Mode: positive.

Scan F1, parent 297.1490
105.0336 113 C7H5O+ loss of C12H16O2
157.0650 27
199.0754 96 C13H11O2+ loss of C6H10O
213.0913 38
223.0756 552 C15H11O2+ loss of C4H10O
237.0913 87 C16H13O2+ loss of C3H8O
241.0861 999 C15H13O3+ loss of C4H8
261.1851 48
279.1388 25
279.1957 27
297.1487 416 C19H21O3+ precursor
Assignment: Composition C19H21O3+; not identified further. Estimated probability 1.00. Eluted at 591 s.

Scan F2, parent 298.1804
81.0701 71 C6H9+
83.0856 47 C6H11+
95.0856 88 C7H11+
97.1014 46 C7H13+
105.0336 31
109.1013 68 C8H13+ loss of C11H11NO2
121.1012 29
147.1169 29
175.0755 394 C11H11O2+ loss of C8H13N
235.1120 606 C17H15O+ loss of C2H9NO
238.0944 43
242.0891 60
245.2266 53
253.1226 999 C17H17O2+ loss of C2H7N
263.2377 75
266.1249 45
280.1421 122
280.2640 34
Assignment: Composition C19H24NO2+; not identified further. Estimated probability 0.99. Eluted at 594 s.

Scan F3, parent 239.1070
89.0598 23
105.0335 22
133.0283 41 C8H5O2+ loss of C8H10
133.0653 21
143.0861 23
161.0599 999 C10H9O2+ loss of C6H6
167.0858 58 C13H11+ loss of C3H4O2
169.1012 24
179.0857 26
183.0804 26
193.1014 23
197.0962 62 C14H13O+ loss of C2H2O
206.1092 38
210.0677 195 C14H10O2+•
221.0965 225 C16H13O+ loss of H2O
221.1308 22
224.1196 39
239.1068 902 C16H15O2+ precursor
Assignment: Composition C16H15O2+; not identified further. Estimated probability 1.00. Eluted at 598 s.

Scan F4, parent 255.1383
91.0543 183 C7H7+ loss of C10H12O2
95.0492 58 C6H7O+ loss of C11H12O
105.0336 999 C7H5O+ loss of C10H14O
115.0543 183 C9H7+ loss of C8H12O2
131.0856 100 C10H11+ loss of C7H8O2
135.0805 51 C9H11O+ loss of C8H8O
149.0962 79 C10H13O+ loss of C7H6O
159.0806 188 C11H11O+ loss of C6H8O
163.0754 69 C10H11O2+ loss of C7H8
167.0856 54 C13H11+ loss of C4H8O2
179.0857 59 C14H11+ loss of C3H8O2
194.1091 156 C15H14+•
199.0755 114 C13H11O2+ loss of C4H8
209.1326 392 C16H17+ loss of CH2O2
222.1041 318 C16H14O+•
227.1432 240 C16H19O+ loss of CO
237.1276 304 C17H17O+ loss of H2O
255.1382 510 C17H19O2+ precursor
Assignment: Composition C17H19O2+; not identified further. Estimated probability 1.00. Eluted at 599 s.

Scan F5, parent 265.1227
81.0700 11
95.0858 9
105.0334 12 C7H5O+ loss of C11H12O
109.1013 9
121.1015 9
186.1038 13
209.0600 116 C14H9O2+ loss of C4H8
218.0728 16
219.0811 28 C16H11O+ loss of C2H6O
219.1169 9
221.0596 9
236.0832 12
237.0913 281 C16H13O2+ loss of C2H4
247.1121 34 C18H15O+ loss of H2O
248.1204 15
249.0916 27 C17H13O2+ loss of CH4
250.0997 9
265.1227 999 C18H17O2+ precursor
Assignment: Composition C18H17O2+; not identified further. Estimated probability 0.99. Eluted at 599 s.

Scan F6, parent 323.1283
105.0337 40
133.0648 29
199.1695 26
200.1727 76
207.1174 37
219.1173 34
235.1121 90 C17H15O+ loss of C3H4O3
248.0835 304 C17H12O2+•
263.1068 140 C18H15O2+ loss of C2H4O2
279.1385 89 C19H19O2+ loss of CO2
291.1019 999 C19H15O3+ loss of CH4O
323.1275 45 C20H19O4+ precursor
Assignment: Composition C20H19O4+; not identified further. Estimated probability 0.99. Eluted at 600 s.

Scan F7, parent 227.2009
79.0544 44 C6H7+ loss of C8H20O2
81.0701 203 C6H9+ loss of C8H18O2
83.0857 114 C6H11+ loss of C8H16O2
85.0649 28 C5H9O+ loss of C9H18O
93.0699 113 C7H9+ loss of C7H18O2
95.0856 425 C7H11+ loss of C7H16O2
97.1012 63 C7H13+ loss of C7H14O2
99.0805 20 C6H11O+ loss of C8H16O
107.0855 116 C8H11+ loss of C6H16O2
109.1012 398 C8H13+ loss of C6H14O2
113.0961 31 C7H13O+ loss of C7H14O
121.1012 115 C9H13+ loss of C5H14O2
123.1168 52 C9H15+ loss of C5H12O2
127.1117 21 C8H15O+ loss of C6H12O
135.1168 195
149.1326 99 C11H17+ loss of C3H10O2
191.1795 77 C14H23+ loss of 2 H2O
227.2007 999 C14H27O2+ precursor
Assignment: Ion C14H27O2+, likely [M+H]+ of C14H26O2; structure open. Estimated probability 0.90. Eluted at 602 s.
Chance of each structure for C14H26O2 [M+H]+: 14-hydroxytetradec-9-en-2-one, CC(=O)CCCCCCC=CCCCCO 14% | none of these 86%

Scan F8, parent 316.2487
81.0702 100 C6H9+
83.0856 138 C6H11+
85.0650 63 C5H9O+
93.0701 76 C7H9+
95.0856 112 C7H11+
97.0650 90 C6H9O+
107.0855 80 C8H11+
109.1013 76 C8H13+
121.1013 108 C9H13+ loss of C8H21NO4
135.1017 262 C6H15O3+ loss of C11H19NO
135.1171 71 C10H15+ loss of C7H19NO4
147.1170 90 C11H15+ loss of C6H19NO4
149.0595 63 C9H9O2+ loss of C8H25NO2
239.1432 126
249.1854 397 C16H25O2+ loss of CH9NO2
257.1750 486 C14H25O4+ loss of C3H9N
267.1957 999 C16H27O3+ loss of CH7NO
281.2123 101 C17H29O3+ loss of H2O + NH3
Assignment: Composition C17H34NO4+; not identified further. Estimated probability 1.00. Eluted at 602 s.

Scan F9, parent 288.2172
81.0701 32
93.0701 36
95.0856 57 C7H11+ loss of C8H19NO4
109.1013 57 C8H13+ loss of C7H17NO4
113.0598 103 C6H9O2+ loss of C9H21NO2
119.0856 78 C9H11+ loss of C6H19NO4
123.0806 40
133.1012 45 C10H13+ loss of C5H17NO4
137.0963 53 C9H13O+ loss of C6H17NO3
151.1485 33
175.1483 248 C13H19+ loss of C2H11NO4
185.1327 39
193.1589 153 C13H21O+ loss of C2H9NO3
203.1434 72 C14H19O+ loss of CH11NO3
221.1538 185 C14H21O2+ loss of CH9NO2
239.1642 128 C14H23O3+ loss of CH7NO
257.1750 999 C14H25O4+ loss of CH5N
271.1909 50 C15H27O4+ loss of NH3
Assignment: Composition C15H30NO4+; not identified further. Estimated probability 1.00. Eluted at 603 s.

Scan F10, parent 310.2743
81.0701 686 C6H9+
83.0857 177 C6H11+
93.0700 279 C7H9+
95.0856 619 C7H11+
99.0805 259 C6H11O+
107.0856 271 C8H11+
109.1013 330 C8H13+
121.1013 244 C9H13+ loss of C10H23NO2
123.1169 222 C9H15+ loss of C10H21NO2
135.1169 217 C10H15+ loss of C9H21NO2
137.1326 150 C10H17+ loss of C9H19NO2
147.1169 179 C11H15+ loss of C8H21NO2
149.1326 190 C11H17+ loss of C8H19NO2
163.1482 219 C12H19+ loss of C7H17NO2
243.2111 198 C18H27+ loss of CH9NO2
261.2216 430 C18H29O+ loss of CH7NO
278.2481 487 C18H32NO+ loss of CH4O
310.2747 999 C19H36NO2+ precursor
Assignment: Composition C19H36NO2+; not identified further. Estimated probability 0.99. Eluted at 604 s.

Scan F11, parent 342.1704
132.0444 34
222.1043 200 C16H14O+•
237.0903 39
251.1434 722 C18H19O+ loss of C2H5NO3
279.1383 999 C19H19O2+ loss of CH5NO2
280.2354 30
297.1485 116 C19H21O3+ loss of CH3NO
297.2621 31
Assignment: Composition C20H24NO4+; not identified further. Estimated probability 0.97. Eluted at 607 s.

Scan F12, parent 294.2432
79.0545 227 C6H7+
81.0701 263 C6H9+
93.0700 330 C7H9+
95.0493 252 C6H7O+ loss of C12H25NO
95.0856 162 C7H11+ loss of C11H21NO2
105.0700 163 C8H9+ loss of C10H23NO2
107.0856 446 C8H11+ loss of C10H21NO2
125.0962 229 C8H13O+ loss of C10H19NO
133.1013 183 C10H13+ loss of C8H19NO2
135.0806 209 C9H11O+ loss of C9H21NO
135.1169 165 C10H15+ loss of C8H17NO2
147.1170 185 C11H15+ loss of C7H17NO2
151.1120 358 C10H15O+ loss of C8H17NO
153.0912 174 C9H13O2+ loss of C9H19N
161.1327 202 C12H17+ loss of C6H15NO2
170.1177 999 C9H16NO2+ loss of C9H16
277.2166 977 C18H29O2+ loss of NH3
279.1338 379
Assignment: Composition C18H32NO2+; not identified further. Estimated probability 0.98. Eluted at 611 s.

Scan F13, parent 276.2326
81.0701 382 C6H9+ loss of C12H21NO
91.0542 280 C7H7+ loss of C11H23NO
93.0700 560 C7H9+ loss of C11H21NO
95.0856 362 C7H11+ loss of C11H19NO
105.0701 341 C8H9+ loss of C10H21NO
107.0857 533 C8H11+ loss of C10H19NO
119.0857 537 C9H11+ loss of C9H19NO
121.1013 561 C9H13+ loss of C9H17NO
133.1013 554 C10H13+ loss of C8H17NO
135.1167 515 C10H15+ loss of C8H15NO
147.1171 520 C11H15+ loss of C7H15NO
149.1327 497 C11H17+ loss of C7H13NO
161.1328 780 C12H17+ loss of C6H13NO
163.1485 296 C12H19+ loss of C6H11NO
175.1484 752 C13H19+ loss of C5H11NO
241.1953 623 C18H25+ loss of H2O + NH3
259.2059 999 C18H27O+ loss of NH3
276.2326 984 C18H30NO+ precursor
Assignment: Composition C18H30NO+; not identified further. Estimated probability 0.98. Eluted at 612 s.

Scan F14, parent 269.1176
81.0702 40 C6H9+ loss of C11H8O3
93.0700 33
95.0493 92 C6H7O+ loss of C11H10O2
95.0859 33
98.9843 78
100.9885 120
105.0337 251 C7H5O+ loss of C10H12O2
109.0648 72 C7H9O+ loss of C10H8O2
109.1014 39
121.1013 38
133.1015 31
193.1589 28
195.0817 46
209.0601 223 C14H9O2+ loss of C3H8O
219.0809 28
237.0914 999 C16H13O2+ loss of CH4O
251.2019 82
269.1198 90 C17H17O3+ precursor
Assignment: Ion C17H17O3+, likely [M+H]+ of C17H16O3; structure open. Estimated probability 0.90. Eluted at 618 s.

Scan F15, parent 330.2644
81.0702 263 C6H9+
93.0702 185 C7H9+
95.0856 272 C7H11+
109.1013 162 C8H13+
121.1014 385 C9H13+
133.0650 463 C9H9O+ loss of C9H27NO3
133.1012 145 C10H13+ loss of C8H23NO4
135.1171 285 C10H15+ loss of C8H21NO4
149.1329 144 C11H17+ loss of C7H19NO4
231.2115 157 C17H27+ loss of CH9NO4
263.2009 147 C17H27O2+ loss of CH9NO2
271.1908 261 C15H27O4+ loss of C3H9N
277.2167 801 C18H29O2+ loss of 2 H2O + NH3
280.2357 216
281.2116 331 C17H29O3+ loss of CH7NO
285.1504 222
295.2277 183 C18H31O3+ loss of H2O + NH3
313.2378 999 C18H33O4+ loss of NH3
Assignment: Composition C18H36NO4+; not identified further. Estimated probability 1.00. Eluted at 619 s.

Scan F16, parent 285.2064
81.0701 141 C6H9+
93.0700 169 C7H9+ loss of C9H20O4
95.0856 153 C7H11+ loss of C9H18O4
97.1014 103 C7H13+ loss of C9H16O4
107.0857 113 C8H11+ loss of C8H18O4
109.1013 114 C8H13+ loss of C8H16O4
119.0857 124 C9H11+ loss of C7H18O4
121.1013 166 C9H13+ loss of C7H16O4
133.0650 540 C9H9O+ loss of C7H20O3
133.1013 274 C10H13+ loss of C6H16O4
137.0961 109 C9H13O+ loss of C7H16O3
189.1639 386 C14H21+ loss of C2H8O4
199.1482 122 C15H19+ loss of CH10O4
207.1744 184 C14H23O+ loss of C2H6O3
217.1590 119 C15H21O+ loss of CH8O3
235.1696 434 C15H23O2+ loss of CH6O2
253.1802 152 C15H25O3+ loss of CH4O
271.1906 999 C15H27O4+ loss of CH2
Assignment: Ion C16H29O4+, likely [M+H]+ of C16H28O4; structure open. Estimated probability 0.90. Eluted at 619 s.

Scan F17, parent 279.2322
79.0545 217 C6H7+
81.0701 999 C6H9+ loss of C12H22O2
82.0735 281
93.0700 321 C7H9+ loss of C11H22O2
95.0856 819 C7H11+ loss of C11H20O2
96.0890 362
107.0856 275 C8H11+ loss of C10H20O2
109.1013 446 C8H13+ loss of C10H18O2
110.1047 202
121.1013 522 C9H13+ loss of C9H18O2
122.1047 200
123.1170 260 C9H15+ loss of C9H16O2
135.1169 337 C10H15+ loss of C8H16O2
141.1275 245 C9H17O+ loss of C9H14O
164.1516 206
244.2144 498
262.2252 746
279.2320 458 C18H31O2+ precursor
Assignment: Composition C18H31O2+; not identified further. Estimated probability 1.00. Eluted at 620 s.

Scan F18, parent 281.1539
133.0648 27
175.0755 999 C11H11O2+ loss of C8H10
221.1326 44 C17H17+ loss of C2H4O2
235.1119 69 C17H15O+ loss of C2H6O
248.1198 47
253.1589 117 C18H21O+ loss of CO
263.1432 855 C19H19O+ loss of H2O
281.1538 436 C19H21O2+ precursor
Assignment: Ion C19H21O2+, likely [M+H]+ of C19H20O2; structure open. Estimated probability 0.84. Eluted at 621 s.

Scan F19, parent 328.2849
81.0701 137 C6H9+
93.0699 97 C7H9+
95.0856 201 C7H11+
97.0649 106 C6H9O+
104.0707 451
107.0856 86 C8H11+
109.1011 120 C8H13+
121.1014 140 C9H13+
135.1168 193 C10H15+ loss of C9H23NO3
147.1167 76 C11H15+ loss of C8H23NO3
176.0791 126
247.2058 81 C17H27O+ loss of C2H11NO2
265.1509 155
265.2163 565 C17H29O2+ loss of C2H9NO
275.2376 67 C19H31O+ loss of 2 H2O + NH3
283.1600 198
283.2272 364 C17H31O3+ loss of C2H7N
293.2478 999 C19H33O2+ loss of H2O + NH3
Assignment: Composition C19H38NO3+; not identified further. Estimated probability 1.00. Eluted at 621 s.

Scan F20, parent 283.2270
81.0701 209 C6H9+
93.0701 102 C7H9+ loss of C10H22O3
95.0857 257 C7H11+ loss of C10H20O3
97.0649 140 C6H9O+ loss of C11H22O2
107.0857 132 C8H11+ loss of C9H20O3
109.1013 157 C8H13+ loss of C9H18O3
121.1013 307 C9H13+ loss of C8H18O3
133.1014 118 C10H13+ loss of C7H18O3
135.1170 198 C10H15+ loss of C7H16O3
147.1170 188 C11H15+ loss of C6H16O3
175.0756 99
176.0790 281
177.0814 272
229.1955 165 C17H25+ loss of 3 H2O
247.2060 216 C17H27O+ loss of 2 H2O
265.1503 571
265.2165 999 C17H29O2+ loss of H2O
283.2274 133 C17H31O3+ precursor
Assignment: Composition C17H31O3+; not identified further. Estimated probability 0.99. Co-elutes with F19, which gives this ion as a fragment: possibly formed in the source. Eluted at 622 s.

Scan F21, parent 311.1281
81.0702 42 C6H9+
83.0858 26
95.0857 52 C7H11+
105.0336 74 C7H5O+
109.1012 37
147.1165 26
194.0729 58
223.0765 51 C15H11O2+ loss of C4H8O2
223.1115 30
237.0913 247 C16H13O2+ loss of C3H6O2
251.1069 412 C17H15O2+ loss of C2H4O2
251.1434 62
252.1149 27
264.0787 60
279.1021 267 C18H15O3+ loss of CH4O
279.2566 34
283.1332 999 C18H19O3+ loss of CO
311.1281 304 C19H19O4+ precursor
Assignment: Composition C19H19O4+; not identified further. Estimated probability 1.00. Eluted at 626 s.

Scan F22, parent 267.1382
133.0649 22
161.0598 999 C10H9O2+ loss of C8H10
238.0991 148 C16H14O2+•
249.1276 122 C18H17O+ loss of H2O
267.1382 535 C18H19O2+ precursor
Assignment: Composition C18H19O2+; not identified further. Estimated probability 0.99. Eluted at 628 s.

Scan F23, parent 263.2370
81.0701 567 C6H9+ loss of C12H22O
83.0858 102 C6H11+ loss of C12H20O
93.0699 145 C7H9+ loss of C11H22O
95.0856 617 C7H11+ loss of C11H20O
107.0856 124 C8H11+ loss of C10H20O
109.1013 441 C8H13+ loss of C10H18O
119.0857 110 C9H11+ loss of C9H20O
121.1013 183 C9H13+ loss of C9H18O
123.1168 199 C9H15+ loss of C9H16O
133.1014 166 C10H13+ loss of C8H18O
135.1168 111 C10H15+ loss of C8H16O
147.1169 128 C11H15+ loss of C7H16O
149.1329 106 C11H17+ loss of C7H14O
161.1325 114 C12H17+ loss of C6H14O
163.1484 96 C12H19+ loss of C6H12O
245.2267 352 C18H29+ loss of H2O
261.0917 145
263.2372 999 C18H31O+ precursor
Assignment: Composition C18H31O+; not identified further. Likely class: Fatty Acyls. Estimated probability 1.00. Eluted at 635 s.

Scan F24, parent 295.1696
90.9767 27
91.0544 63 C7H7+
95.0493 57 C6H7O+
105.0336 864 C7H5O+ loss of C13H18O
105.0700 59 C8H9+ loss of C12H14O2
119.0857 47 C9H11+ loss of C11H12O2
133.0651 42 C9H9O+ loss of C11H14O
161.0600 60 C10H9O2+ loss of C10H14
175.0755 332 C11H11O2+ loss of C9H12
217.1228 117 C14H17O2+ loss of C6H6
221.0964 30
235.1120 157 C17H15O+ loss of C3H8O
239.1073 124 C16H15O2+ loss of C4H8
262.1353 81
263.2003 28
277.1590 833 C20H21O+ loss of H2O
277.2169 36
295.1690 999 C20H23O2+ precursor
Assignment: Ion C20H23O2+, likely [M+H]+ of C20H22O2; structure open. Estimated probability 0.98. Eluted at 637 s.

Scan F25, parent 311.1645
91.0544 58 C7H7+
95.0856 33
105.0336 81 C7H5O+
117.0699 65 C9H9+ loss of C11H14O3
121.1014 34
133.0648 31
221.1330 52 C17H17+ loss of C3H6O3
222.1042 478 C16H14O+•
223.1134 30
223.1484 97 C17H19+ loss of C3H4O3
233.1328 45 C18H17+ loss of C2H6O3
236.1200 29
249.1277 107 C18H17O+ loss of C2H6O2
251.1434 999 C18H19O+ loss of C2H4O2
279.1382 743 C19H19O2+ loss of CH4O
281.1539 71 C19H21O2+ loss of CH2O
293.2478 55
311.1647 89 C20H23O3+ precursor
Assignment: Composition C20H23O3+; not identified further. Estimated probability 0.99. Eluted at 639 s.

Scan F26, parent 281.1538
181.1013 21
193.1013 17
220.0886 21
222.1042 198 C16H14O+•
223.1120 13
237.0911 25 C16H13O2+ loss of C3H8
249.1277 623 C18H17O+ loss of CH4O
250.1355 169 C18H18O+•
251.1433 101 C18H19O+ loss of CH2O
252.1145 14
281.1539 999 C19H21O2+ precursor
Assignment: Composition C19H21O2+; not identified further. Estimated probability 0.99. Eluted at 647 s.

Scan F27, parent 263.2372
79.0545 102 C6H7+ loss of C12H24O
81.0701 645 C6H9+ loss of C12H22O
93.0700 156 C7H9+ loss of C11H22O
95.0856 669 C7H11+ loss of C11H20O
107.0856 107 C8H11+ loss of C10H20O
109.1013 468 C8H13+ loss of C10H18O
121.1012 157 C9H13+ loss of C9H18O
123.1169 235 C9H15+ loss of C9H16O
133.1013 146 C10H13+ loss of C8H18O
135.1169 96 C10H15+ loss of C8H16O
137.1326 110 C10H17+ loss of C8H14O
147.1170 120 C11H15+ loss of C7H16O
149.1327 109 C11H17+ loss of C7H14O
161.1327 140 C12H17+ loss of C6H14O
163.1484 101 C12H19+ loss of C6H12O
175.1484 103 C13H19+ loss of C5H12O
245.2267 372 C18H29+ loss of H2O
263.2372 999 C18H31O+ precursor
Assignment: Composition C18H31O+; not identified further. Likely class: Fatty Acyls. Estimated probability 1.00. Eluted at 658 s.

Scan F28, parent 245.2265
81.0701 126 C6H9+ loss of C12H20
91.0544 95 C7H7+ loss of C11H22
93.0700 120 C7H9+ loss of C11H20
95.0854 131 C7H11+ loss of C11H18
105.0701 127 C8H9+ loss of C10H20
107.0855 83 C8H11+ loss of C10H18
109.1012 75 C8H13+ loss of C10H16
119.0857 179 C9H11+ loss of C9H18
121.1013 170 C9H13+ loss of C9H16
133.1013 232 C10H13+ loss of C8H16
135.1168 96 C10H15+ loss of C8H14
147.1169 187 C11H15+ loss of C7H14
149.1327 72 C11H17+ loss of C7H12
161.1325 220 C12H17+ loss of C6H12
163.1479 140 C12H19+ loss of C6H10
175.1485 166 C13H19+ loss of C5H10
189.1638 80 C14H21+ loss of C4H8
245.2267 999 C18H29+ precursor
Assignment: Composition C18H29+; not identified further. Estimated probability 1.00. May be an in-source fragment of F27. Eluted at 658 s.

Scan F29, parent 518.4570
83.0857 60 C6H11+
89.0598 33
91.0543 43 C7H7+
93.0700 180 C7H9+
95.0856 49 C7H11+
109.1013 50 C8H13+
111.0806 34
119.0856 142 C9H11+
136.1122 176 C9H14N+
137.0962 86 C9H13O+
154.1228 999 C9H16NO+
254.2120 40
282.2798 53 C18H36NO+
418.3682 109 C27H48NO2+ loss of C6H12O
Assignment: Composition C33H60NO3+; not identified further. Estimated probability 0.98. Eluted at 658 s.

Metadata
Source given for the study: environmental samples
Acquired on: Q Exactive
Study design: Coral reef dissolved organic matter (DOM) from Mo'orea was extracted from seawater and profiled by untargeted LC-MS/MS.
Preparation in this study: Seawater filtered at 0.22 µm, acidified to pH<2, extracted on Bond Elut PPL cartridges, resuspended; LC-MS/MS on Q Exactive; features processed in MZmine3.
Setting: coral reef, Mo'orea
Method: Q Exactive LC-MS/MS, PPL extract
Material: seawater DOM (PPL extract)
Data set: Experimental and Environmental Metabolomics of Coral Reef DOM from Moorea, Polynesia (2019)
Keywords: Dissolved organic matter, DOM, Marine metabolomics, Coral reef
